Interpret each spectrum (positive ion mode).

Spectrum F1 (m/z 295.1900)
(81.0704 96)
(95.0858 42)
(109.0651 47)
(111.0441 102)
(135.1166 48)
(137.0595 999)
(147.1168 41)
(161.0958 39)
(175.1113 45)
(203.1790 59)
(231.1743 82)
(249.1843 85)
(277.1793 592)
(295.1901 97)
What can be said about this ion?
The ion is C17H27O4+. Eluted at 4.1 min.
Peak formulas, by exact mass: 81.0704: C6H9+ | 95.0858: C7H11+ | 109.0651: C7H9O+ (C10H18O3 lost) | 111.0441: C6H7O2+ (C11H20O2 lost) | 135.1166: C10H15+ (C7H12O4 lost) | 137.0595: C8H9O2+ (C9H18O2 lost) | 147.1168: C11H15+ (C6H12O4 lost) | 175.1113: C12H15O+ (C5H12O3 lost) | 203.1790: C15H23+ (C2H4O4 lost) | 231.1743: C16H23O+ (CH2O2 + H2O lost) | 249.1843: C16H25O2+ (CH2O2 lost) | 277.1793: C17H25O3+ (H2O lost) | 295.1901: C17H27O4+ (precursor)

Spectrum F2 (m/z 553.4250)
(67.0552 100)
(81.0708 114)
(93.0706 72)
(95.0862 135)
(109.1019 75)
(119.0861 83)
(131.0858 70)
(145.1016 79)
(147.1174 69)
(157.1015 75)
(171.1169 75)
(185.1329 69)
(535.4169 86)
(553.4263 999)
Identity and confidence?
Ion formula probably C36H57O4+. Eluted at 4.2 min.
Peak formulas, by exact mass: 67.0552: C5H7+ | 81.0708: C6H9+ | 93.0706: C7H9+ | 95.0862: C7H11+ | 109.1019: C8H13+ | 119.0861: C9H11+ | 131.0858: C10H11+ | 145.1016: C11H13+ | 147.1174: C11H15+ | 157.1015: C12H13+ | 171.1169: C13H15+ | 185.1329: C14H17+ | 535.4169: C36H55O3+ (H2O lost) | 553.4263: C36H57O4+ (precursor)

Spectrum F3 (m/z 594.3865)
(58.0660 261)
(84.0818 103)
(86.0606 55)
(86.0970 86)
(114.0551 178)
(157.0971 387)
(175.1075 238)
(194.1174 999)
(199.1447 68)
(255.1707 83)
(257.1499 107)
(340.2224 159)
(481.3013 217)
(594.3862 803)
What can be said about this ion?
C30H52N5O7+; most likely C30H51N5O7 as [M+H]+. No structure assigned. Class: Peptidomimetics. Eluted at 3.6 min.
Chance of each structure for C30H51N5O7 [M+H]+: Destruxin B, CCC(C)C1N=C(O)C2CCCN2C(=O)C(CC(C)C)OC(=O)CCN=C(O)C(C)N(C)C(=O)C(C(C)C)N(C)C1=O 0.30 | Bursaphelocide-B, CCC(C)C1N=C(O)C2CCCN2C(=O)C(C(C)CC)OC(=O)CCN=C(O)C(C)N(C)C(=O)C(C(C)C)N(C)C1=O 0.05 | CCC(C)C1OC(=O)CCNC(=O)C(C)N(C)C(=O)C(C(C)C)N(C)C(=O)C(CC(C)C)NC(=O)C2CCCN2C1=O 0.03 | not listed 0.62
Peak formulas, by exact mass: 58.0660: C3H8N+ | 84.0818: C5H10N+ | 86.0606: C4H8NO+ | 86.0970: C5H12N+ | 114.0551: C5H8NO2+ | 157.0971: C7H13N2O2+ | 175.1075: C7H15N2O3+ | 194.1174: C11H16NO2+ | 199.1447: C10H19N2O2+ | 255.1707: C13H23N2O3+ | 257.1499: C12H21N2O4+ | 340.2224: C17H30N3O4+ | 481.3013: C24H41N4O6+ (C6H11NO lost) | 594.3862: C30H52N5O7+ (precursor)

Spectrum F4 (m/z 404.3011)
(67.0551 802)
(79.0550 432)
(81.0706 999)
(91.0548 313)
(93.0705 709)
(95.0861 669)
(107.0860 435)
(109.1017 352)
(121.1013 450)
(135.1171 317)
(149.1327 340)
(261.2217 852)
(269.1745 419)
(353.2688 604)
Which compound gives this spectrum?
C21H42NO6+; most likely C21H38O6 as [M+NH4]+. No structure assigned. Eluted at 4.3 min.
Peak formulas, by exact mass: 67.0551: C5H7+ | 79.0550: C6H7+ | 81.0706: C6H9+ | 91.0548: C7H7+ | 93.0705: C7H9+ | 95.0861: C7H11+ | 107.0860: C8H11+ | 109.1017: C8H13+ | 121.1013: C9H13+ | 135.1171: C10H15+ | 149.1327: C11H17+ | 261.2217: C18H29O+ (C3H13NO5 lost)

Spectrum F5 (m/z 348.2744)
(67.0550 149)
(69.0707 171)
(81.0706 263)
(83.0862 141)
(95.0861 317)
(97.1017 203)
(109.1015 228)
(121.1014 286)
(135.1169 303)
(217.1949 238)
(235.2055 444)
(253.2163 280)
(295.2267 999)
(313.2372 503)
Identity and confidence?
C18H38NO5+; most likely C18H34O5 as [M+NH4]+. No structure assigned. Eluted at 3.7 min.
Peak formulas, by exact mass: 67.0550: C5H7+ | 69.0707: C5H9+ | 81.0706: C6H9+ | 83.0862: C6H11+ | 95.0861: C7H11+ | 97.1017: C7H13+ | 109.1015: C8H13+ | 121.1014: C9H13+ | 135.1169: C10H15+ | 217.1949: C16H25+ (C2H13NO5 lost) | 235.2055: C16H27O+ (C2H11NO4 lost) | 253.2163: C16H29O2+ (C2H9NO3 lost) | 295.2267: C18H31O3+ (2 H2O + NH3 lost) | 313.2372: C18H33O4+ (H2O + NH3 lost)

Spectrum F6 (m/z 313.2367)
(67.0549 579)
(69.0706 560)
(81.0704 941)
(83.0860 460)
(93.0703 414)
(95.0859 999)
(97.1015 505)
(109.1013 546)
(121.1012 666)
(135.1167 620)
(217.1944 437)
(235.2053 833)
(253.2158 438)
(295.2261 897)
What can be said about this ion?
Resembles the [M+H-H2O]+ spectrum of FA 18:1;O2 (m/z 297.2424); the precursor differs by +O. Ion formula C18H33O4+. Likely change: an extra oxygen (hydroxylated or oxidized form). Treat the relationship as a lead only. Co-elutes with F5, which gives this ion as a fragment: possibly formed in the source. Eluted at 3.7 min.
Peak formulas, by exact mass: 67.0549: C5H7+ | 69.0706: C5H9+ | 81.0704: C6H9+ | 83.0860: C6H11+ | 93.0703: C7H9+ | 95.0859: C7H11+ | 97.1015: C7H13+ | 109.1013: C8H13+ | 121.1012: C9H13+ (C9H20O4 lost) | 135.1167: C10H15+ (C8H18O4 lost) | 295.2261: C18H31O3+ (H2O lost)

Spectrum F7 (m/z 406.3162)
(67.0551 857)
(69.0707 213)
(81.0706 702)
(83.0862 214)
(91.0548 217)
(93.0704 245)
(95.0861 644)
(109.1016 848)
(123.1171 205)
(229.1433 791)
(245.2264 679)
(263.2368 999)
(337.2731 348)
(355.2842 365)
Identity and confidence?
C21H44NO6+; most likely C21H40O6 as [M+NH4]+. No structure assigned. Eluted at 4.6 min.
Peak formulas, by exact mass: 67.0551: C5H7+ | 69.0707: C5H9+ | 81.0706: C6H9+ | 83.0862: C6H11+ | 91.0548: C7H7+ | 93.0704: C7H9+ | 95.0861: C7H11+ | 109.1016: C8H13+ | 123.1171: C9H15+ | 245.2264: C18H29+ (C3H15NO6 lost) | 263.2368: C18H31O+ (C3H13NO5 lost)

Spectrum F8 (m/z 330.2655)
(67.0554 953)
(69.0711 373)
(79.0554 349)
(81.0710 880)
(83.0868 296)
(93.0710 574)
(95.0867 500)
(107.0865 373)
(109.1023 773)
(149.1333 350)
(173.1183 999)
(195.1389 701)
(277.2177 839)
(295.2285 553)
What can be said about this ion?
C18H36NO4+; most likely C18H32O4 as [M+NH4]+. No structure assigned. Eluted at 4.0 min.
Peak formulas, by exact mass: 67.0554: C5H7+ | 69.0711: C5H9+ | 79.0554: C6H7+ | 81.0710: C6H9+ | 83.0868: C6H11+ | 93.0710: C7H9+ | 95.0867: C7H11+ | 107.0865: C8H11+ | 109.1023: C8H13+ | 149.1333: C11H17+ (C7H19NO4 lost) | 173.1183: C9H17O3+ (C9H19NO lost) | 277.2177: C18H29O2+ (2 H2O + NH3 lost) | 295.2285: C18H31O3+ (H2O + NH3 lost)

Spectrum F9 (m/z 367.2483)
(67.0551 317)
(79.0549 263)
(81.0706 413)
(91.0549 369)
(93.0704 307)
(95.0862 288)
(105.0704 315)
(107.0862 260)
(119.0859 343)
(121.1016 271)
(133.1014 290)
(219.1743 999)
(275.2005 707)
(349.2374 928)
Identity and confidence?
The ion is C21H35O5+. Eluted at 4.0 min.
Peak formulas, by exact mass: 67.0551: C5H7+ | 79.0549: C6H7+ | 81.0706: C6H9+ | 91.0549: C7H7+ | 93.0704: C7H9+ | 95.0862: C7H11+ | 105.0704: C8H9+ | 107.0862: C8H11+ | 119.0859: C9H11+ | 121.1016: C9H13+ | 133.1014: C10H13+ | 219.1743: C15H23O+ (C6H12O4 lost) | 275.2005: C18H27O2+ (C3H8O3 lost) | 349.2374: C21H33O4+ (H2O lost)

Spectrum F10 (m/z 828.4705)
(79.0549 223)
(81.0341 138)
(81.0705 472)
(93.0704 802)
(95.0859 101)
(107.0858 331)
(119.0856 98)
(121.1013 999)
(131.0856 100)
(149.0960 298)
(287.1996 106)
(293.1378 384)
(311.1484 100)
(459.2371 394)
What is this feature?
C42H70NO15+; most likely C42H66O15 as [M+NH4]+. No structure assigned. Eluted at 3.8 min.
Peak formulas, by exact mass: 79.0549: C6H7+ | 81.0341: C5H5O+ | 81.0705: C6H9+ | 93.0704: C7H9+ | 95.0859: C7H11+ | 107.0858: C8H11+ | 119.0856: C9H11+ | 121.1013: C9H13+ | 131.0856: C10H11+ | 149.0960: C10H13O+ | 287.1996: C19H27O2+ | 293.1378: C16H21O5+ | 311.1484: C16H23O6+ | 459.2371: C26H35O7+

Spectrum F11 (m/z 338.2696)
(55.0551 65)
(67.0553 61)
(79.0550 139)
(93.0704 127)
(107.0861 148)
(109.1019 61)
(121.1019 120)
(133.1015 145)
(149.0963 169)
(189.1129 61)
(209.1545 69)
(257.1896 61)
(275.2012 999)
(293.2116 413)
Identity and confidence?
The ion is C20H36NO3+. Eluted at 4.4 min.
Peak formulas, by exact mass: 55.0551: C4H7+ | 67.0553: C5H7+ | 79.0550: C6H7+ | 93.0704: C7H9+ | 107.0861: C8H11+ | 109.1019: C8H13+ | 121.1019: C9H13+ | 133.1015: C10H13+ | 149.0963: C10H13O+ (C10H23NO2 lost) | 209.1545: C13H21O2+ (C7H15NO lost) | 257.1896: C18H25O+ (C2H11NO2 lost) | 275.2012: C18H27O2+ (C2H9NO lost) | 293.2116: C18H29O3+ (C2H7N lost)

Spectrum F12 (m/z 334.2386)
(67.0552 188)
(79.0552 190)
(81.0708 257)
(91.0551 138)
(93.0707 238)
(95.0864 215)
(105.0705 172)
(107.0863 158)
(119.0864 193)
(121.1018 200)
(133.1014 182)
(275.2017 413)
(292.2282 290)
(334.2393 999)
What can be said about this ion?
The ion is C20H32NO3+. Eluted at 4.3 min.
Peak formulas, by exact mass: 67.0552: C5H7+ | 79.0552: C6H7+ | 81.0708: C6H9+ | 91.0551: C7H7+ | 93.0707: C7H9+ | 95.0864: C7H11+ | 105.0705: C8H9+ | 107.0863: C8H11+ | 119.0864: C9H11+ | 121.1018: C9H13+ | 133.1014: C10H13+ | 275.2017: C18H27O2+ (C2H5NO lost) | 292.2282: C18H30NO2+ (C2H2O lost) | 334.2393: C20H32NO3+ (precursor)

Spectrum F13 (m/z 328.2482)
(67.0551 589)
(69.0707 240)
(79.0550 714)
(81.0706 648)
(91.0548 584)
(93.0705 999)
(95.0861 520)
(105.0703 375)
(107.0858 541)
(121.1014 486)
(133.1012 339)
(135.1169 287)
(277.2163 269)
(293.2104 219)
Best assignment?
C18H34NO4+; most likely C18H30O4 as [M+NH4]+. No structure assigned. Eluted at 4.3 min.
Peak formulas, by exact mass: 67.0551: C5H7+ | 69.0707: C5H9+ | 79.0550: C6H7+ | 81.0706: C6H9+ | 91.0548: C7H7+ | 93.0705: C7H9+ | 95.0861: C7H11+ | 105.0703: C8H9+ | 107.0858: C8H11+ | 121.1014: C9H13+ | 133.1012: C10H13+ (C8H21NO4 lost) | 135.1169: C10H15+ (C8H19NO4 lost) | 293.2104: C18H29O3+ (H2O + NH3 lost)

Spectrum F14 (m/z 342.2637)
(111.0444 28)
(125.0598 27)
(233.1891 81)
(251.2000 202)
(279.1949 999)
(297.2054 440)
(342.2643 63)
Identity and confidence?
The ion is C19H36NO4+. Eluted at 3.8 min.
Peak formulas, by exact mass: 233.1891: C16H25O+ (C3H11NO3 lost) | 251.2000: C16H27O2+ (C3H9NO2 lost) | 279.1949: C17H27O3+ (C2H9NO lost) | 297.2054: C17H29O4+ (C2H7N lost) | 342.2643: C19H36NO4+ (precursor)

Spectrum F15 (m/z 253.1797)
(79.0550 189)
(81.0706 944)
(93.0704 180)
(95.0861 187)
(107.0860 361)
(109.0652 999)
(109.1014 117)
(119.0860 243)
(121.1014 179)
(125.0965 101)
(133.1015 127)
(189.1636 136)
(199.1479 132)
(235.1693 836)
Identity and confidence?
The ion is C15H25O3+. Eluted at 3.7 min.
Peak formulas, by exact mass: 79.0550: C6H7+ (C9H18O3 lost) | 81.0706: C6H9+ (C9H16O3 lost) | 93.0704: C7H9+ (C8H16O3 lost) | 95.0861: C7H11+ (C8H14O3 lost) | 107.0860: C8H11+ (C7H14O3 lost) | 109.0652: C7H9O+ (C8H16O2 lost) | 109.1014: C8H13+ (C7H12O3 lost) | 119.0860: C9H11+ (C6H14O3 lost) | 121.1014: C9H13+ (C6H12O3 lost) | 125.0965: C8H13O+ (C7H12O2 lost) | 133.1015: C10H13+ (C5H12O3 lost) | 189.1636: C14H21+ (CH2O2 + H2O lost) | 199.1479: C15H19+ (3 H2O lost) | 235.1693: C15H23O2+ (H2O lost)

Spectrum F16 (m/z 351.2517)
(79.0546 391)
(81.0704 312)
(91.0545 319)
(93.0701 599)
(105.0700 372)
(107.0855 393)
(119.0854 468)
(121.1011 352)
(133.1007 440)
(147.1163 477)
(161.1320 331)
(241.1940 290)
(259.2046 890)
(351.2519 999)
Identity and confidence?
The ion is C21H35O4+. Eluted at 3.9 min.
Peak formulas, by exact mass: 79.0546: C6H7+ | 81.0704: C6H9+ | 91.0545: C7H7+ | 93.0701: C7H9+ | 105.0700: C8H9+ | 107.0855: C8H11+ | 119.0854: C9H11+ | 121.1011: C9H13+ | 133.1007: C10H13+ | 147.1163: C11H15+ | 161.1320: C12H17+ (C9H18O4 lost) | 241.1940: C18H25+ (C3H10O4 lost) | 259.2046: C18H27O+ (C3H8O3 lost) | 351.2519: C21H35O4+ (precursor)

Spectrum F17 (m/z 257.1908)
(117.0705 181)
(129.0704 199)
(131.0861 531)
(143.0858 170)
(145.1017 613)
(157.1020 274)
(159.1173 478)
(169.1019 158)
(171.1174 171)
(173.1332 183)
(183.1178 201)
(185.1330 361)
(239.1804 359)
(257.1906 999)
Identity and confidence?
Ion formula probably C18H25O+. Eluted at 4.3 min.
Peak formulas, by exact mass: 117.0705: C9H9+ (C9H16O lost) | 129.0704: C10H9+ (C8H16O lost) | 131.0861: C10H11+ (C8H14O lost) | 143.0858: C11H11+ (C7H14O lost) | 145.1017: C11H13+ (C7H12O lost) | 157.1020: C12H13+ (C6H12O lost) | 159.1173: C12H15+ (C6H10O lost) | 169.1019: C13H13+ (C5H12O lost) | 171.1174: C13H15+ (C5H10O lost) | 173.1332: C13H17+ (C5H8O lost) | 183.1178: C14H15+ (C4H10O lost) | 185.1330: C14H17+ (C4H8O lost) | 239.1804: C18H23+ (H2O lost) | 257.1906: C18H25O+ (precursor)

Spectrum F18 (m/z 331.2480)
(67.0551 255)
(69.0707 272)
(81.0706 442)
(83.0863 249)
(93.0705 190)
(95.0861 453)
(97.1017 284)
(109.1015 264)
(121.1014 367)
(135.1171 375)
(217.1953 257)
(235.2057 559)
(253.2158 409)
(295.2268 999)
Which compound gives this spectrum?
C18H35O5+; most likely C18H34O5 as [M+H]+. No structure assigned. Eluted at 3.7 min.
Peak formulas, by exact mass: 67.0551: C5H7+ | 69.0707: C5H9+ | 81.0706: C6H9+ | 83.0863: C6H11+ | 93.0705: C7H9+ | 95.0861: C7H11+ | 97.1017: C7H13+ | 109.1015: C8H13+ | 121.1014: C9H13+ | 135.1171: C10H15+ (C8H20O5 lost) | 217.1953: C16H25+ (C2H10O5 lost) | 235.2057: C16H27O+ (C2H8O4 lost) | 253.2158: C16H29O2+ (C2H6O3 lost) | 295.2268: C18H31O3+ (2 H2O lost)

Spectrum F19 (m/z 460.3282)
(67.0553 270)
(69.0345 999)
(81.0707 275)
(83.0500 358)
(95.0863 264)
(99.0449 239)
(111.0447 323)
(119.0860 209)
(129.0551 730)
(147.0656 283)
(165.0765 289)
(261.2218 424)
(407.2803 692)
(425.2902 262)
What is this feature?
C24H46NO7+; most likely C24H42O7 as [M+NH4]+. No structure assigned. Eluted at 4.6 min.
Peak formulas, by exact mass: 67.0553: C5H7+ | 69.0345: C4H5O+ | 81.0707: C6H9+ | 83.0500: C5H7O+ | 95.0863: C7H11+ | 99.0449: C5H7O2+ | 111.0447: C6H7O2+ | 119.0860: C9H11+ | 129.0551: C6H9O3+ | 147.0656: C6H11O4+ | 165.0765: C6H13O5+ | 407.2803: C24H39O5+ (2 H2O + NH3 lost) | 425.2902: C24H41O6+ (H2O + NH3 lost)

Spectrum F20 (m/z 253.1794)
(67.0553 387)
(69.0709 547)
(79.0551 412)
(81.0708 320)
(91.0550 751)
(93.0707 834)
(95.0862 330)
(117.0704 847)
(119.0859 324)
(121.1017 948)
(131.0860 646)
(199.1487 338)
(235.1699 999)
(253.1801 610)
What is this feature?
The ion is C15H25O3+. Eluted at 4.3 min.
Peak formulas, by exact mass: 67.0553: C5H7+ (C10H18O3 lost) | 69.0709: C5H9+ (C10H16O3 lost) | 79.0551: C6H7+ (C9H18O3 lost) | 81.0708: C6H9+ (C9H16O3 lost) | 91.0550: C7H7+ (C8H18O3 lost) | 93.0707: C7H9+ (C8H16O3 lost) | 95.0862: C7H11+ (C8H14O3 lost) | 117.0704: C9H9+ (C6H16O3 lost) | 119.0859: C9H11+ (C6H14O3 lost) | 121.1017: C9H13+ (C6H12O3 lost) | 131.0860: C10H11+ (C5H14O3 lost) | 199.1487: C15H19+ (3 H2O lost) | 235.1699: C15H23O2+ (H2O lost) | 253.1801: C15H25O3+ (precursor)

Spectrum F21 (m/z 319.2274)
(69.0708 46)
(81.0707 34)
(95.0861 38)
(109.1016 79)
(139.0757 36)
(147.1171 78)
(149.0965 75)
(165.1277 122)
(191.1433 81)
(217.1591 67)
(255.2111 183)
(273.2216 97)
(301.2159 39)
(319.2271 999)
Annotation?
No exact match. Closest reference: 7-hydroxy-1,4a-dimethyl-9-oxo-7-propan-2-yl-2,3,4,4b,5,6,10,10a-octahydrophenanthrene-1-carboxylic acid, CC(C)C1(O)C=C2C(=O)CC3C(C)(C(=O)O)CCCC3(C)C2CC1 ([M+H-H2O]+ 317.2111), shifted by +2.0157 (+H2). Ion formula C20H31O3+. Treat the relationship as a lead only. Eluted at 4.6 min.
Peak formulas, by exact mass: 81.0707: C6H9+ | 95.0861: C7H11+ | 109.1016: C8H13+ | 139.0757: C8H11O2+ (C12H20O lost) | 147.1171: C11H15+ (C9H16O3 lost) | 149.0965: C10H13O+ (C10H18O2 lost) | 165.1277: C11H17O+ (C9H14O2 lost) | 191.1433: C13H19O+ (C7H12O2 lost) | 217.1591: C15H21O+ (C5H10O2 lost) | 255.2111: C19H27+ (CH2O2 + H2O lost) | 273.2216: C19H29O+ (CH2O2 lost) | 301.2159: C20H29O2+ (H2O lost) | 319.2271: C20H31O3+ (precursor)

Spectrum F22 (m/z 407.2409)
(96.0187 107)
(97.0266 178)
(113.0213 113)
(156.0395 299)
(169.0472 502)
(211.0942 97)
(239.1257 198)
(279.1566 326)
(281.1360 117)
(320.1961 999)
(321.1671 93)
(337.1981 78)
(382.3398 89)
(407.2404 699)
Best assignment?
C21H36NaO6+; most likely C21H36O6 as [M+Na]+. No structure assigned. Another ion of the same compound would help confirm this. Eluted at 4.0 min.
Peak formulas, by exact mass: 97.0266: C3H6NaO2+ | 113.0213: C3H6NaO3+ | 169.0472: C6H10NaO4+ | 211.0942: C9H16NaO4+ (C12H20O2 lost) | 239.1257: C11H20NaO4+ (C10H16O2 lost) | 279.1566: C14H24NaO4+ (C7H12O2 lost) | 281.1360: C13H22NaO5+ (C8H14O lost) | 321.1671: C16H26NaO5+ (C5H10O lost) | 337.1981: C17H30NaO5+ (C4H6O lost) | 407.2404: C21H36NaO6+ (precursor)

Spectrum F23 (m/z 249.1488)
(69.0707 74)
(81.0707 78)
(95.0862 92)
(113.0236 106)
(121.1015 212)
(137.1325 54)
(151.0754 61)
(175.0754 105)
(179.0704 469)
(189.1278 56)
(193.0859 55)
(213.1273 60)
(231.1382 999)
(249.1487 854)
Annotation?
C15H21O3+; most likely C15H20O3 as [M+H]+. No structure assigned. Eluted at 3.8 min.
Peak formulas, by exact mass: 69.0707: C5H9+ (C10H12O3 lost) | 81.0707: C6H9+ (C9H12O3 lost) | 95.0862: C7H11+ (C8H10O3 lost) | 113.0236: C5H5O3+ (C10H16 lost) | 121.1015: C9H13+ (C6H8O3 lost) | 137.1325: C10H17+ (C5H4O3 lost) | 151.0754: C9H11O2+ (C6H10O lost) | 175.0754: C11H11O2+ (C4H10O lost) | 179.0704: C10H11O3+ (C5H10 lost) | 189.1278: C13H17O+ (C2H4O2 lost) | 193.0859: C11H13O3+ (C4H8 lost) | 213.1273: C15H17O+ (2 H2O lost) | 231.1382: C15H19O2+ (H2O lost) | 249.1487: C15H21O3+ (precursor)

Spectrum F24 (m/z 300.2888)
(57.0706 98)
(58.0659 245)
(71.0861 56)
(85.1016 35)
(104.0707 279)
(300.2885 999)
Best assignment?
The ion is C18H38NO2+. Eluted at 4.2 min.
Chance of each structure: laurcetium, CCCCCCCCCCCC[N+](C)(C)CC(=O)OCC as [M]+ 0.06 | carboxymethyl-dimethyl-tetradecylazanium, CCCCCCCCCCCCCC[N+](C)(C)CC(=O)O as [M+H]+ 0.04 | not listed 0.90
Peak formulas, by exact mass: 57.0706: C4H9+ | 58.0659: C3H8N+ | 71.0861: C5H11+ | 85.1016: C6H13+ | 104.0707: C4H10NO2+ (C14H28 lost) | 300.2885: C18H38NO2+ (precursor)

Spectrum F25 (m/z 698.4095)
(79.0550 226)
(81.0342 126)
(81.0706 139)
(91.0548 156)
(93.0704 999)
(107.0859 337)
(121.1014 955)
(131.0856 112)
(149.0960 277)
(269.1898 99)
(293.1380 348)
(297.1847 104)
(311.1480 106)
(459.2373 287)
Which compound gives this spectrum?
C36H60NO12+; most likely C36H56O12 as [M+NH4]+. No structure assigned. Eluted at 3.6 min.
Peak formulas, by exact mass: 79.0550: C6H7+ | 81.0342: C5H5O+ | 81.0706: C6H9+ | 91.0548: C7H7+ | 93.0704: C7H9+ | 107.0859: C8H11+ | 121.1014: C9H13+ | 131.0856: C10H11+ | 149.0960: C10H13O+ | 269.1898: C19H25O+ | 293.1380: C16H21O5+ | 297.1847: C20H25O2+ | 311.1480: C16H23O6+

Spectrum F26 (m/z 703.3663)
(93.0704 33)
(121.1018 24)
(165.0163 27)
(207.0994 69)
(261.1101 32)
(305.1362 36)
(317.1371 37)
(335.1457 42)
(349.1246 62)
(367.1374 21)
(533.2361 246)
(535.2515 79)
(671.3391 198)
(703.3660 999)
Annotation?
C36H56NaO12+; most likely C36H56O12 as [M+Na]+. No structure assigned. Eluted at 3.7 min.
Peak formulas, by exact mass: 93.0704: C7H9+ | 121.1018: C9H13+ | 165.0163: C6H6NaO4+ | 207.0994: C10H16NaO3+ | 261.1101: C13H18NaO4+ | 305.1362: C15H22NaO5+ | 671.3391: C35H52NaO11+ (CH4O lost) | 703.3660: C36H56NaO12+ (precursor)

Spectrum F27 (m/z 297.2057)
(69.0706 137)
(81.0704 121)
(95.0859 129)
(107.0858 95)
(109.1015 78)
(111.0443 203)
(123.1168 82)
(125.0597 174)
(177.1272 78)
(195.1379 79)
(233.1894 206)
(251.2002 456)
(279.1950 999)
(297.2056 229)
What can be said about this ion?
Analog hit: 2-(6-hydroxy-6-methyloctyl)-2H-furan-5-one | CCC(C)(O)CCCCCC1C=CC(=O)O1 | [M+H-H2O]+ | delta +88.0524 | +C4H8O2. That gives C17H29O4+. The link is tentative. Eluted at 3.8 min.
Peak formulas, by exact mass: 69.0706: C5H9+ | 81.0704: C6H9+ | 95.0859: C7H11+ | 107.0858: C8H11+ (C9H18O4 lost) | 109.1015: C8H13+ (C9H16O4 lost) | 123.1168: C9H15+ (C8H14O4 lost) | 125.0597: C7H9O2+ (C10H20O2 lost) | 195.1379: C12H19O2+ (C5H10O2 lost) | 251.2002: C16H27O2+ (CH2O2 lost) | 279.1950: C17H27O3+ (H2O lost) | 297.2056: C17H29O4+ (precursor)

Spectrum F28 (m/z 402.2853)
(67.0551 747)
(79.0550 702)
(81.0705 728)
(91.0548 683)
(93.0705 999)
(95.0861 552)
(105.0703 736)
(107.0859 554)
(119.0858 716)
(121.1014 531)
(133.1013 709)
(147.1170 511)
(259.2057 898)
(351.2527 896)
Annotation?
C21H40NO6+; most likely C21H36O6 as [M+NH4]+. No structure assigned. Eluted at 4.0 min.
Peak formulas, by exact mass: 67.0551: C5H7+ | 79.0550: C6H7+ | 81.0705: C6H9+ | 91.0548: C7H7+ | 93.0705: C7H9+ | 95.0861: C7H11+ | 105.0703: C8H9+ | 107.0859: C8H11+ | 119.0858: C9H11+ | 121.1014: C9H13+ | 133.1013: C10H13+ | 147.1170: C11H15+ | 259.2057: C18H27O+ (C3H13NO5 lost)

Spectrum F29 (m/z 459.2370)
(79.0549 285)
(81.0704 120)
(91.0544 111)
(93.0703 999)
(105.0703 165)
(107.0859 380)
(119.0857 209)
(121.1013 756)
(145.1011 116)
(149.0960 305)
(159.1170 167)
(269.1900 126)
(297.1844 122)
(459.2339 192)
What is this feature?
The ion is C26H35O7+. Eluted at 3.8 min.
Peak formulas, by exact mass: 79.0549: C6H7+ | 81.0704: C6H9+ | 91.0544: C7H7+ | 93.0703: C7H9+ | 105.0703: C8H9+ | 107.0859: C8H11+ | 119.0857: C9H11+ | 121.1013: C9H13+ | 145.1011: C11H13+ | 149.0960: C10H13O+ | 159.1170: C12H15+ | 269.1900: C19H25O+ (C7H10O6 lost) | 297.1844: C20H25O2+ (C6H10O5 lost) | 459.2339: C26H35O7+ (precursor)

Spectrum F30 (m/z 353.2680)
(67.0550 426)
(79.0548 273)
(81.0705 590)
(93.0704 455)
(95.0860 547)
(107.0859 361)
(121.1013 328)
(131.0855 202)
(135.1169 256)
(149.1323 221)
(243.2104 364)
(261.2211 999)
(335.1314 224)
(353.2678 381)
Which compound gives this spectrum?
The ion is C21H37O4+. Eluted at 4.2 min.
Peak formulas, by exact mass: 67.0550: C5H7+ | 79.0548: C6H7+ | 81.0705: C6H9+ | 93.0704: C7H9+ | 95.0860: C7H11+ | 107.0859: C8H11+ | 121.1013: C9H13+ | 131.0855: C10H11+ | 135.1169: C10H15+ | 149.1323: C11H17+ | 243.2104: C18H27+ (C3H10O4 lost) | 261.2211: C18H29O+ (C3H8O3 lost) | 353.2678: C21H37O4+ (precursor)

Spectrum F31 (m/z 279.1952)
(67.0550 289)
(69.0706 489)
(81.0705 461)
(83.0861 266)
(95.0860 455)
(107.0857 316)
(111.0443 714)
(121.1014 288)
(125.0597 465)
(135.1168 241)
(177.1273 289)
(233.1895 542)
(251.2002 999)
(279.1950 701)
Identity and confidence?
The ion is C17H27O3+. Co-elutes with F27, which gives this ion as a fragment: possibly formed in the source. Eluted at 3.8 min.
Peak formulas, by exact mass: 67.0550: C5H7+ | 69.0706: C5H9+ | 81.0705: C6H9+ (C11H18O3 lost) | 83.0861: C6H11+ (C11H16O3 lost) | 95.0860: C7H11+ (C10H16O3 lost) | 107.0857: C8H11+ (C9H16O3 lost) | 111.0443: C6H7O2+ (C11H20O lost) | 121.1014: C9H13+ (C8H14O3 lost) | 125.0597: C7H9O2+ (C10H18O lost) | 135.1168: C10H15+ (C7H12O3 lost) | 177.1273: C12H17O+ (C5H10O2 lost) | 233.1895: C16H25O+ (CH2O2 lost) | 251.2002: C16H27O2+ (CO lost) | 279.1950: C17H27O3+ (precursor)

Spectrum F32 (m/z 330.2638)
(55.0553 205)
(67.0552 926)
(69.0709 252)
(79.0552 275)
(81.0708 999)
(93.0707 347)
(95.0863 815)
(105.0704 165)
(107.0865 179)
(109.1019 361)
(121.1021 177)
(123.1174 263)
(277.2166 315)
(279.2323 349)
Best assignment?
The ion is C18H36NO4+. Eluted at 4.6 min.
Peak formulas, by exact mass: 55.0553: C4H7+ | 67.0552: C5H7+ | 69.0709: C5H9+ | 79.0552: C6H7+ | 81.0708: C6H9+ | 93.0707: C7H9+ | 95.0863: C7H11+ | 105.0704: C8H9+ | 107.0865: C8H11+ | 109.1019: C8H13+ | 121.1021: C9H13+ | 123.1174: C9H15+ | 277.2166: C18H29O2+ (2 H2O + NH3 lost)

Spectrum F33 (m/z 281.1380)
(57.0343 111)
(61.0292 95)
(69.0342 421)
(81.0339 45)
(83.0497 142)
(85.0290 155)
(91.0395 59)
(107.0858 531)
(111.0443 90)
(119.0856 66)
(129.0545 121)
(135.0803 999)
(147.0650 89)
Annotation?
The ion is C15H21O5+. Eluted at 3.8 min.
Chance of each structure for C15H22O6 [M+H-H2O]+: Cc1ccc(C2OC(CO)C(O)C(C(O)CO)O2)cc1C 0.27 | Cc1ccc(C2OCC(O)C(C(O)C(O)CO)O2)cc1C 0.09 | Cc1ccc(C2OCC(O)C(C(O)C(O)CO)O2)c(C)c1 0.07 | not listed 0.57
Peak formulas, by exact mass: 57.0343: C3H5O+ | 61.0292: C2H5O2+ | 69.0342: C4H5O+ | 81.0339: C5H5O+ | 83.0497: C5H7O+ (C10H14O4 lost) | 85.0290: C4H5O2+ (C11H16O3 lost) | 91.0395: C3H7O3+ (C12H14O2 lost) | 107.0858: C8H11+ (C7H10O5 lost) | 111.0443: C6H7O2+ (C9H14O3 lost) | 119.0856: C9H11+ (C6H10O5 lost) | 129.0545: C6H9O3+ (C9H12O2 lost) | 135.0803: C9H11O+ (C6H10O4 lost) | 147.0650: C6H11O4+ (C9H10O lost)

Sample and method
Organism: Ichnocarpus frutescens
Instrument: Q Exactive
Extract: ethyl acetate (100%)
Material: leaves
Method: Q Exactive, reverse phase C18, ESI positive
Project: sdiv ecometabolomics toydataset
